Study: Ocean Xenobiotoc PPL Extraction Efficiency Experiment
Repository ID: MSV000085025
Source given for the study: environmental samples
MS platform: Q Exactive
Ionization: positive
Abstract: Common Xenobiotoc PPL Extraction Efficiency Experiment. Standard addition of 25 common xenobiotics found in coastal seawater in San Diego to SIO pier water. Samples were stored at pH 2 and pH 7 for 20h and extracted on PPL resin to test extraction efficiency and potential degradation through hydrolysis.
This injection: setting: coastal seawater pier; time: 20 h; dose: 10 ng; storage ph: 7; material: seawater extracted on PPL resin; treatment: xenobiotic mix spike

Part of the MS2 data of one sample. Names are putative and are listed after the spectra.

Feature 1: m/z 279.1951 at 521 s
m/z 79.0549 (242) (C6H7+) | 81.0704 (703) (C6H9+) | 93.0704 (387) (C7H9+) | 95.0860 (976) (C7H11+) | 105.0702 (280) (C8H9+) | 107.0859 (487) (C8H11+) | 109.1015 (520) (C8H13+) | 119.0858 (308) (C9H11+) | 121.1014 (447) | 123.0418 (360) | 123.0806 (272) | 123.1170 (317) (C9H15+) | 133.1013 (506) | 135.0806 (302) (C9H11O+) | 135.1170 (353) (C10H15+) | 145.1014 (298) (C11H13+) | 147.1169 (301) (C11H15+) | 149.0963 (271) (C10H13O+) | 159.1169 (360) (C12H15+) | 173.1324 (306) (C13H17+) | 215.1791 (273) (C16H23+ (CH2O2 + H2O lost)) | 219.1380 (288) (C14H19O2+ (C3H8O lost)) | 223.0577 (754) | 233.1536 (437) (C15H21O2+ (C2H6O lost)) | 243.1741 (251) (C17H23O+ (2 H2O lost)) | 261.1490 (461) | 261.1850 (618) (C17H25O2+ (H2O lost)) | 279.1943 (1000) (precursor)
Feature 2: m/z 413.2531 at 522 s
m/z 83.0498 (81) (C5H7O+) | 85.0290 (1000) (C4H5O2+) | 101.0601 (30) | 133.1012 (34) | 137.0962 (26) | 161.0961 (78) (C11H13O+) | 165.0547 (23) | 175.1118 (285) (C12H15O+) | 179.1068 (30) | 193.1223 (34) | 201.0755 (23) | 203.1066 (111) (C13H15O2+) | 219.0863 (169) (C9H15O6+) | 221.1171 (931) (C13H17O3+) | 277.1797 (106) (C17H25O3+) | 395.2430 (545) (C22H35O6+ (H2O lost))
Feature 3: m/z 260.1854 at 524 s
m/z 81.0704 (41) (C6H9+) | 95.0859 (32) | 105.0702 (39) | 107.0858 (32) | 119.0857 (31) | 121.1012 (29) | 123.0805 (21) | 123.1169 (44) (C9H15+) | 133.1012 (70) | 147.1167 (265) (C11H15+) | 151.1116 (95) (C10H15O+) | 165.1273 (354) (C11H17O+ (C2H9NO3 lost)) | 175.1116 (194) (C12H15O+ (CH11NO3 lost)) | 193.1222 (1000) (C12H17O2+ (CH9NO2 lost)) | 197.1535 (124) (C12H21O2+ (CH5NO2 lost)) | 207.1379 (47) (C13H19O2+ (2 H2O + NH3 lost)) | 211.1327 (92) (C12H19O3+ (CH7NO lost)) | 225.1483 (692) (C13H21O3+ (H2O + NH3 lost)) | 229.1434 (28) | 243.1588 (119) (C13H23O4+ (NH3 lost))
Feature 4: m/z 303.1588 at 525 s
m/z 81.0704 (265) (C6H9+) | 83.0861 (273) (C6H11+) | 91.0546 (127) (C7H7+) | 93.0703 (296) (C7H9+) | 95.0860 (273) (C7H11+) | 97.0653 (159) (C6H9O+) | 97.1016 (231) (C7H13+) | 105.0703 (127) (C8H9+) | 107.0859 (281) (C8H11+) | 109.1015 (187) (C8H13+) | 119.0857 (169) (C9H11+) | 121.1013 (333) | 133.1012 (241) | 135.1168 (171) (C10H15+) | 137.0961 (134) (C9H13O+) | 147.1168 (247) (C11H15+) | 201.0908 (142) (C13H13O2+) | 202.0988 (153) (C13H14O2+•) | 203.1066 (263) (C13H15O2+) | 203.1793 (335) (C15H23+ (C3O4 lost)) | 221.1900 (271) | 227.1065 (143) (C15H15O2+ (C3H8O2 lost)) | 243.1376 (162) (C16H19O2+ (C2H4O2 lost)) | 245.1170 (620) (C15H17O3+ (C3H6O lost)) | 249.1847 (617) | 261.1484 (149) (C16H21O3+ (C2H2O lost)) | 285.2072 (136) | 303.1587 (1000) (precursor)
Feature 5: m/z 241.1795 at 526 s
m/z 81.0704 (204) (C6H9+) | 93.0703 (135) (C7H9+) | 95.0859 (202) (C7H11+) | 105.0702 (134) (C8H9+) | 107.0858 (214) (C8H11+) | 109.0650 (81) (C7H9O+) | 109.1014 (115) (C8H13+) | 119.0857 (83) (C9H11+) | 121.1013 (652) | 123.0805 (90) | 131.0855 (112) (C10H11+) | 135.1168 (121) (C10H15+) | 141.0909 (118) (C8H13O2+) | 145.1011 (150) (C11H13+ (C3H12O3 lost)) | 147.1167 (470) (C11H15+ (C3H10O3 lost)) | 149.0959 (85) | 149.1324 (89) (C11H17+ (C3H8O3 lost)) | 153.1272 (119) (C10H17O+ (C4H8O2 lost)) | 161.1324 (105) (C12H17+ (C2H8O3 lost)) | 163.1480 (347) (C12H19+ (C2H6O3 lost)) | 165.1273 (153) (C11H17O+ (C3H8O2 lost)) | 177.1637 (299) (C13H21+ (CH2O2 + H2O lost)) | 181.1222 (586) (C11H17O2+ (C3H8O lost)) | 187.1480 (239) (C14H19+ (3 H2O lost)) | 195.1741 (78) (C13H23O+ (CH2O2 lost)) | 205.1585 (529) (C14H21O+ (2 H2O lost)) | 206.1538 (91) | 223.1690 (1000) (C14H23O2+ (H2O lost))
Feature 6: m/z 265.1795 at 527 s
m/z 79.0548 (110) (C6H7+) | 81.0704 (289) (C6H9+) | 83.0497 (220) (C5H7O+) | 93.0704 (208) (C7H9+) | 95.0860 (342) (C7H11+) | 97.0652 (82) (C6H9O+) | 105.0702 (78) (C8H9+) | 107.0858 (216) (C8H11+) | 109.1015 (225) (C8H13+) | 111.0443 (510) (C6H7O2+) | 119.0857 (109) (C9H11+) | 121.1014 (185) | 123.1170 (103) (C9H15+) | 125.0598 (104) (C7H9O2+) | 131.0857 (88) (C10H11+) | 133.1012 (105) | 135.0804 (78) | 135.1168 (114) (C10H15+) | 145.1011 (108) (C11H13+) | 149.0962 (110) | 153.0546 (82) (C8H9O3+) | 159.1167 (96) (C12H15+) | 163.1115 (95) | 191.1065 (91) (C12H15O2+ (C4H10O lost)) | 209.1171 (424) (C12H17O3+ (C4H8 lost)) | 219.1738 (97) | 247.1690 (189) (C16H23O2+ (H2O lost)) | 265.1798 (1000) (precursor)
Feature 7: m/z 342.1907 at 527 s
m/z 85.0290 (31) | 95.0860 (22) | 101.0237 (78) (C4H5O3+) | 107.0858 (66) (C8H11+) | 109.1016 (24) | 111.0443 (24) | 111.0807 (32) | 123.0806 (107) | 125.0962 (41) (C8H13O+) | 131.0856 (21) | 135.0804 (26) | 137.0959 (21) | 149.0596 (28) | 149.0961 (95) (C10H13O+) | 153.0910 (47) (C9H13O2+) | 159.0804 (52) (C11H11O+) | 163.0752 (24) | 167.0338 (98) (C8H7O4+) | 171.1015 (382) (C9H15O3+) | 177.0909 (193) (C11H13O2+) | 179.1066 (47) (C11H15O2+) | 181.0860 (26) | 195.1015 (55) (C11H15O3+) | 205.0858 (175) | 207.1380 (26) | 223.0964 (1000) (C12H15O4+) | 241.1068 (166) (C12H17O5+) | 307.1902 (33)
Feature 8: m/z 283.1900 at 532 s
m/z 79.0548 (180) (C6H7+) | 81.0705 (468) (C6H9+) | 83.0497 (234) (C5H7O+) | 93.0704 (351) (C7H9+) | 95.0860 (583) (C7H11+) | 97.0652 (179) (C6H9O+) | 107.0859 (365) (C8H11+) | 109.1015 (346) (C8H13+) | 111.0443 (825) (C6H7O2+) | 119.0857 (231) (C9H11+) | 121.1013 (338) | 131.0856 (186) (C10H11+) | 133.1013 (189) | 135.1168 (236) (C10H15+) | 145.1010 (226) (C11H13+) | 186.0074 (299) | 187.1481 (244) (C14H19+ (C2H8O4 lost)) | 195.0127 (361) | 201.1638 (200) (C15H21+ (CH6O4 lost)) | 209.1168 (282) (C12H17O3+ (C4H10O lost)) | 209.1898 (248) (C14H25O+ (C2H2O3 lost)) | 219.1741 (238) (C15H23O+ (CH2O2 + H2O lost)) | 229.1587 (259) (C16H21O+ (3 H2O lost)) | 237.1848 (469) (C15H25O2+ (CH2O2 lost)) | 247.1691 (736) (C16H23O2+ (2 H2O lost)) | 265.1801 (1000) (C16H25O3+ (H2O lost)) | 265.2161 (250) | 283.1920 (193) (precursor)
Feature 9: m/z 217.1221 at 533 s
m/z 83.0497 (106) (C5H7O+) | 87.0446 (21) | 107.0860 (22) | 111.0444 (1000) (C6H7O2+) | 119.0857 (55) (C9H11+ (C5H6O2 lost)) | 131.0855 (112) (C10H11+ (C4H6O2 lost)) | 133.0647 (45) (C9H9O+ (C5H8O lost)) | 133.1012 (42) | 141.0695 (30) | 142.0777 (90) | 143.0856 (52) (C11H11+ (C3H6O2 lost)) | 145.1011 (46) (C11H13+ (C3H4O2 lost)) | 147.1168 (36) | 156.0933 (182) (C12H12+•) | 157.1011 (634) (C12H13+ (C2H4O2 lost)) | 158.1085 (22) | 159.0804 (55) (C11H11O+ (C3H6O lost)) | 161.0958 (33) | 171.1167 (661) (C13H15+ (CH2O2 lost)) | 173.0959 (37) | 173.1324 (100) (C13H17+ (CO2 lost)) | 174.1035 (23) | 175.1116 (146) (C12H15O+ (C2H2O lost)) | 181.1013 (24) | 189.1273 (412) (C13H17O+ (CO lost)) | 199.1117 (333) (C14H15O+ (H2O lost)) | 202.0987 (39) | 217.1222 (542) (precursor)
Feature 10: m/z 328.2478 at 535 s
m/z 81.0704 (51) | 93.0703 (22) | 95.0859 (57) | 97.0652 (20) | 98.0604 (31) | 98.0968 (33) | 99.0808 (46) | 123.0806 (49) | 135.1167 (27) (C10H15+) | 140.1069 (291) (C8H14NO+) | 141.0910 (47) | 158.1175 (1000) (C8H16NO2+) | 176.1281 (450) (C8H18NO3+) | 237.1119 (43) | 265.1796 (141) | 310.2374 (127) (C18H32NO3+ (H2O lost)) | 328.2480 (302) (precursor)
Feature 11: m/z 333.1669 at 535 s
m/z 81.0705 (86) (C6H9+) | 91.0547 (129) (C7H7+) | 93.0705 (64) (C7H9+) | 95.0861 (95) (C7H11+) | 105.0704 (63) (C8H9+) | 107.0858 (88) (C8H11+) | 109.0652 (46) (C7H9O+) | 109.1016 (72) (C8H13+) | 119.0858 (73) (C9H11+) | 121.1015 (80) | 123.0807 (47) | 133.1013 (59) | 135.0807 (58) (C9H11O+) | 145.1012 (61) (C11H13+) | 157.1012 (57) (C12H13+) | 159.1168 (55) (C12H15+) | 171.1167 (61) (C13H15+) | 173.1327 (50) (C13H17+) | 241.2717 (53) | 259.0940 (386) (C13H16NaO4+ (C4H10O lost)) | 269.1898 (51) | 277.1044 (81) (C13H18NaO5+ (C4H8 lost)) | 287.2002 (60) | 297.1848 (77) | 301.1544 (47) | 315.1578 (51) (C17H24NaO4+ (H2O lost)) | 315.1952 (133) | 333.1668 (1000) (precursor)
Feature 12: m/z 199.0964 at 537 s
m/z 79.0548 (106) (C6H7+) | 81.0705 (324) (C6H9+) | 83.0861 (202) (C6H11+) | 85.0654 (259) (C5H9O+) | 93.0704 (204) (C7H9+) | 95.0860 (234) (C7H11+) | 97.0288 (84) (C5H5O2+) | 97.0651 (100) (C6H9O+) | 97.1015 (138) (C7H13+) | 99.0809 (108) (C6H11O+) | 107.0859 (344) (C8H11+ (C2H4O4 lost)) | 109.1015 (418) (C8H13+ (C2H2O4 lost)) | 111.0808 (127) (C7H11O+ (C3H4O3 lost)) | 121.1014 (257) | 123.1170 (181) | 125.0235 (795) (C6H5O3+ (C4H10O lost)) | 125.0962 (296) (C8H13O+ (C2H2O3 lost)) | 135.1169 (173) | 139.0390 (113) (C7H7O3+ (C3H8O lost)) | 139.0756 (70) (C8H11O2+ (C2H4O2 lost)) | 139.1118 (83) | 143.0341 (123) (C6H7O4+ (C4H8 lost)) | 153.0910 (390) (C9H13O2+ (CH2O2 lost)) | 163.1481 (216) | 171.1167 (79) | 181.0859 (1000) (C10H13O3+ (H2O lost)) | 181.1585 (208) | 199.0970 (213) (precursor)
Feature 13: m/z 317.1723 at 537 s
m/z 81.0705 (69) (C6H9+) | 93.0703 (59) (C7H9+) | 95.0860 (84) (C7H11+) | 105.0702 (41) (C8H9+) | 107.0858 (60) (C8H11+) | 109.1015 (220) (C8H13+) | 110.1048 (143) | 119.0857 (60) (C9H11+) | 121.1013 (54) | 123.0806 (31) | 133.1013 (46) | 135.1170 (60) (C10H15+) | 136.1202 (34) | 137.0963 (32) (C9H13O+) | 145.1012 (36) (C11H13+) | 147.1169 (36) (C11H15+) | 157.1013 (33) (C12H13+) | 159.1169 (35) (C12H15+) | 173.1173 (38) (C9H17O3+) | 174.1208 (48) | 218.1985 (74) | 236.2088 (53) | 264.2034 (52) | 271.1693 (56) | 282.2142 (182) | 299.1638 (48) | 299.2002 (48) | 317.1725 (1000) (precursor)
Feature 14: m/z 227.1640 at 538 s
m/z 81.0704 (116) (C6H9+) | 83.0861 (98) (C6H11+) | 91.0547 (409) (C7H7+) | 92.0580 (316) | 93.0704 (110) (C7H9+) | 95.0860 (122) (C7H11+) | 97.0652 (58) (C6H9O+) | 99.0444 (95) (C5H7O2+) | 99.0808 (79) (C6H11O+) | 107.0858 (140) (C8H11+) | 109.0651 (61) (C7H9O+) | 109.1014 (95) (C8H13+) | 121.1014 (111) | 123.1169 (56) (C9H15+) | 125.0963 (58) (C8H13O+) | 127.0755 (927) (C7H11O2+) | 135.1169 (85) (C10H15+ (C3H8O3 lost)) | 149.1327 (91) (C11H17+ (C2H6O3 lost)) | 153.0910 (85) (C9H13O2+ (C4H10O lost)) | 153.1272 (58) (C10H17O+ (C3H6O2 lost)) | 163.1480 (102) (C12H19+ (CH2O2 + H2O lost)) | 171.1015 (1000) (C9H15O3+ (C4H8 lost)) | 181.1589 (68) (C12H21O+ (CH2O2 lost)) | 182.1048 (54) | 191.1430 (70) (C13H19O+ (2 H2O lost)) | 209.1166 (116) | 209.1529 (116) | 227.1630 (324) (precursor)
Feature 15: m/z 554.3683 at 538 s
m/z 83.0498 (25) | 87.0445 (34) | 88.0762 (41) (C4H10NO+) | 97.0652 (110) (C6H9O+) | 98.0968 (191) (C6H12N+) | 100.0760 (26) | 113.0599 (85) (C6H9O2+) | 114.0916 (21) | 116.0708 (256) (C5H10NO2+) | 116.1072 (129) (C6H14NO+) | 123.0806 (265) | 137.0961 (30) | 158.1175 (1000) (C8H16NO2+) | 233.1534 (137) (C15H21O2+) | 272.1859 (21) | 289.1797 (20) | 342.2274 (24) | 408.2743 (23) | 522.3423 (26)
Feature 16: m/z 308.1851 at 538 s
m/z 81.0704 (35) | 84.0813 (110) (C5H10N+) | 109.1016 (24) | 119.0856 (27) | 133.1014 (25) | 145.1009 (26) | 150.0543 (43) (C8H8NO2+) | 152.1067 (36) | 159.1169 (119) (C12H15+) | 161.0962 (64) (C11H13O+) | 164.1068 (81) (C10H14NO+) | 168.0657 (28) | 175.0757 (29) | 178.1219 (26) | 182.1539 (35) | 189.0911 (191) (C12H13O2+) | 206.1175 (544) (C12H16NO2+) | 217.0855 (39) | 224.1281 (1000) (C12H18NO3+ (C5H8O lost)) | 234.1123 (72) (C13H16NO3+ (C4H10O lost)) | 245.1529 (38) | 262.1801 (114) (C16H24NO2+ (CH2O2 lost)) | 273.1501 (47) | 273.1815 (41) | 285.1375 (36) | 290.1752 (407) (C17H24NO3+ (H2O lost)) | 291.1589 (55) (C17H23O4+ (NH3 lost)) | 308.1887 (342) (precursor)
Feature 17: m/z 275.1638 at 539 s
m/z 81.0704 (96) (C6H9+) | 95.0860 (144) (C7H11+) | 105.0702 (103) (C8H9+) | 107.0859 (147) (C8H11+) | 109.1014 (97) (C8H13+) | 119.0857 (136) (C9H11+) | 121.1013 (168) | 133.1013 (134) | 145.1012 (158) (C11H13+) | 147.1169 (96) (C11H15+) | 149.0961 (586) (C10H13O+) | 159.1168 (204) (C12H15+) | 165.0910 (90) (C10H13O2+) | 171.1169 (110) (C13H15+) | 173.0961 (126) (C12H13O+) | 173.1325 (103) (C13H17+) | 175.1118 (132) (C12H15O+) | 187.1119 (172) (C13H15O+ (C4H8O2 lost)) | 187.1481 (193) (C14H19+ (C3H4O3 lost)) | 199.1483 (143) | 201.1637 (365) (C15H21+ (C2H2O3 lost)) | 215.1429 (263) (C15H19O+ (C2H4O2 lost)) | 219.1015 (187) | 229.1587 (748) (C16H21O+ (CH2O2 lost)) | 233.1174 (120) | 247.1691 (101) (C16H23O2+ (CO lost)) | 257.1539 (406) (C17H21O2+ (H2O lost)) | 275.1642 (1000) (precursor)
Feature 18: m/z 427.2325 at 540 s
m/z 81.0706 (27) | 93.0702 (22) | 95.0861 (30) | 107.0860 (29) | 109.1015 (31) | 111.0445 (43) (C6H7O2+) | 111.0808 (25) | 119.0857 (24) | 121.1013 (26) | 125.0598 (20) | 149.0960 (28) | 153.0546 (82) (C8H9O3+) | 163.0389 (24) | 163.1115 (25) | 181.0494 (110) (C9H9O4+) | 181.1223 (25) | 191.1066 (91) (C12H15O2+) | 209.1172 (769) (C12H17O3+) | 219.1014 (55) (C13H15O3+) | 237.1120 (1000) (C13H17O4+) | 249.1480 (28) | 265.1804 (25) | 293.1746 (220) (C17H25O4+) | 324.3253 (26) | 353.1592 (105) (C18H25O7+ (C4H10O lost)) | 409.2235 (88) (C22H33O7+ (H2O lost))
Feature 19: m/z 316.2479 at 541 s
m/z 79.0548 (97) (C6H7+) | 81.0704 (509) (C6H9+) | 83.0861 (152) (C6H11+) | 93.0703 (207) (C7H9+) | 95.0860 (879) (C7H11+) | 97.1016 (128) (C7H13+) | 99.0808 (104) (C6H11O+) | 107.0859 (182) (C8H11+) | 109.1015 (527) (C8H13+) | 121.1014 (738) | 123.0807 (96) | 123.1170 (426) (C9H15+) | 133.1012 (165) | 135.1168 (963) (C10H15+) | 139.1117 (570) (C9H15O+) | 145.1011 (98) (C11H13+) | 147.1168 (105) (C11H15+) | 149.1325 (106) (C11H17+) | 161.1325 (115) (C12H17+) | 185.1173 (120) (C10H17O3+) | 187.1326 (171) (C10H19O3+) | 203.1276 (385) (C10H19O4+) | 217.1950 (1000) (C16H25+ (CH9NO4 lost)) | 221.1899 (276) (C15H25O+ (C2H9NO3 lost)) | 235.2055 (462) (C16H27O+ (CH7NO3 lost)) | 245.1899 (188) (C17H25O+ (H9NO3 lost)) | 263.2003 (583) (C17H27O2+ (2 H2O + NH3 lost)) | 281.2108 (578) (C17H29O3+ (H2O + NH3 lost))
Feature 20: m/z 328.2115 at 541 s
m/z 107.0858 (105) (C8H11+) | 121.1013 (53) | 133.1012 (47) | 149.0960 (366) (C10H13O+) | 158.1175 (104) (C8H16NO2+) | 159.1166 (56) (C12H15+) | 161.1323 (59) (C12H17+) | 165.0909 (49) (C10H13O2+) | 175.1116 (51) (C12H15O+) | 176.1280 (50) (C8H18NO3+) | 187.1480 (70) (C14H19+) | 189.1272 (53) | 191.1065 (144) | 199.1481 (63) (C15H19+) | 201.1636 (224) (C15H21+) | 215.1428 (98) (C15H19O+) | 219.1014 (116) | 229.1585 (597) (C16H21O+ (CH9NO4 lost)) | 231.1741 (80) (C16H23O+ (CH7NO4 lost)) | 233.1170 (73) (C14H17O3+ (C3H13NO2 lost)) | 233.1534 (48) (C15H21O2+ (C2H9NO3 lost)) | 236.0996 (48) | 247.1690 (377) (C16H23O2+ (CH7NO3 lost)) | 257.1533 (264) (C17H21O2+ (H9NO3 lost)) | 265.1795 (109) (C16H25O3+ (CH5NO2 lost)) | 275.1638 (1000) (C17H23O3+ (2 H2O + NH3 lost)) | 293.1744 (671) (C17H25O4+ (H2O + NH3 lost)) | 311.1849 (345)
Feature 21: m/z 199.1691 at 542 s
m/z 75.0447 (24) | 79.0549 (70) (C6H7+) | 81.0705 (475) (C6H9+) | 83.0498 (20) | 83.0861 (171) (C6H11+) | 85.0653 (1000) (C5H9O+) | 93.0703 (111) (C7H9+) | 95.0860 (234) (C7H11+) | 97.0652 (49) (C6H9O+) | 97.1016 (92) (C7H13+) | 99.0808 (50) (C6H11O+) | 103.0757 (115) (C5H11O2+ (C7H12 lost)) | 107.0859 (148) (C8H11+ (C4H12O2 lost)) | 109.1015 (76) (C8H13+ (C4H10O2 lost)) | 111.0807 (35) | 113.0964 (58) (C7H13O+ (C5H10O lost)) | 121.1014 (109) | 123.1170 (92) (C9H15+ (C3H8O2 lost)) | 125.0962 (51) (C8H13O+ (C4H10O lost)) | 135.1167 (46) (C10H15+ (C2H8O2 lost)) | 137.1325 (147) (C10H17+ (C2H6O2 lost)) | 139.1116 (27) | 141.1275 (21) | 149.1323 (35) | 163.1481 (177) (C12H19+ (2 H2O lost)) | 181.1586 (238) (C12H21O+ (H2O lost)) | 199.1684 (39) (precursor)
Feature 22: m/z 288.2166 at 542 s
m/z 81.0704 (31) | 83.0860 (25) | 88.0762 (64) | 91.0546 (27) | 93.0704 (21) | 95.0860 (46) (C7H11+) | 97.1016 (35) | 106.0866 (139) | 107.0858 (24) | 109.1015 (43) (C8H13+) | 119.0857 (57) (C9H11+) | 121.1013 (21) | 123.0806 (51) | 123.1168 (21) | 133.1012 (137) | 137.0960 (46) (C9H13O+) | 147.1167 (40) (C11H15+) | 151.1116 (36) | 165.1637 (22) | 175.1482 (24) | 189.1637 (247) (C14H21+ (CH9NO4 lost)) | 199.1481 (31) | 207.1742 (141) (C14H23O+ (CH7NO3 lost)) | 217.1586 (83) (C15H21O+ (H9NO3 lost)) | 225.1847 (45) (C14H25O2+ (CH5NO2 lost)) | 235.1691 (1000) (C15H23O2+ (2 H2O + NH3 lost)) | 253.1796 (454) (C15H25O3+ (H2O + NH3 lost)) | 271.1901 (292) (C15H27O4+ (NH3 lost))

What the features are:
1 (279.1951): Composition C17H27O3+; not identified further.
2 (413.2531): Best ion formula, uncertain: C22H37O7+.
3 (260.1854): Composition C13H26NO4+; not identified further. Confidence 1.00.
4 (303.1588): Composition C18H23O4+; not identified further. Confidence 0.99.
5 (241.1795): C14H25O3+; most likely C14H24O3 as [M+H]+. No structure assigned. Confidence 0.93.
6 (265.1795): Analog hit: b-Caryophyllene oxide | C=C1CCC2OC2(C)CCC2C1CC2(C)C | [M+H]+ | delta +43.9898 | +CO2. Likely C16H24O3, observed as [M+H]+. Treat the relationship as a lead only.
7 (342.1907): C17H28NO6+; most likely C17H24O6 as [M+NH4]+. No structure assigned.
8 (283.1900): Composition C16H27O4+; not identified further. Confidence 1.00.
9 (217.1221): Composition C14H17O2+; not identified further.
10 (328.2478): [M+H]+ of C18H33NO4; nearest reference CC(C)CC1NC(=O)CCCCCCCC(C)OC(=O)CC1O, or a close isomer.
11 (333.1669): C17H26NaO5+; most likely C17H26O5 as [M+Na]+. No structure assigned.
12 (199.0964): Composition C10H15O4+; not identified further. Confidence 0.99.
13 (317.1723): Composition C17H26NaO4+; not identified further. Another ion of the same compound would help confirm this. Confidence 0.96.
14 (227.1640): Composition C13H23O3+; not identified further.
15 (554.3683): Composition C30H52NO8+; not identified further. Likely class: Organooxygen compounds.
16 (308.1851): C17H26NO4+; most likely C17H25NO4 as [M+H]+. No structure assigned.
17 (275.1638): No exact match. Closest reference: 1,2-Dihydro-alpha-santonin, CC1=C2C3OC(=O)C(C)C3CCC2(C)CCC1=O ([M+H]+ 249.1485), shifted by +26.0157 (+C2H2). That gives C17H22O3 ([M+H]+). The formula is firmer than the structure. Possibly an in-source product of 20.
18 (427.2325): Best ion formula, uncertain: C22H35O8+. Confidence 0.82.
19 (316.2479): Composition C17H34NO4+; not identified further.
20 (328.2115): C17H30NO5+; most likely C17H26O5 as [M+NH4]+. No structure assigned. Confidence 1.00.
21 (199.1691): Composition C12H23O2+; not identified further. Confidence 1.00.
22 (288.2166): Composition C15H30NO4+; not identified further.
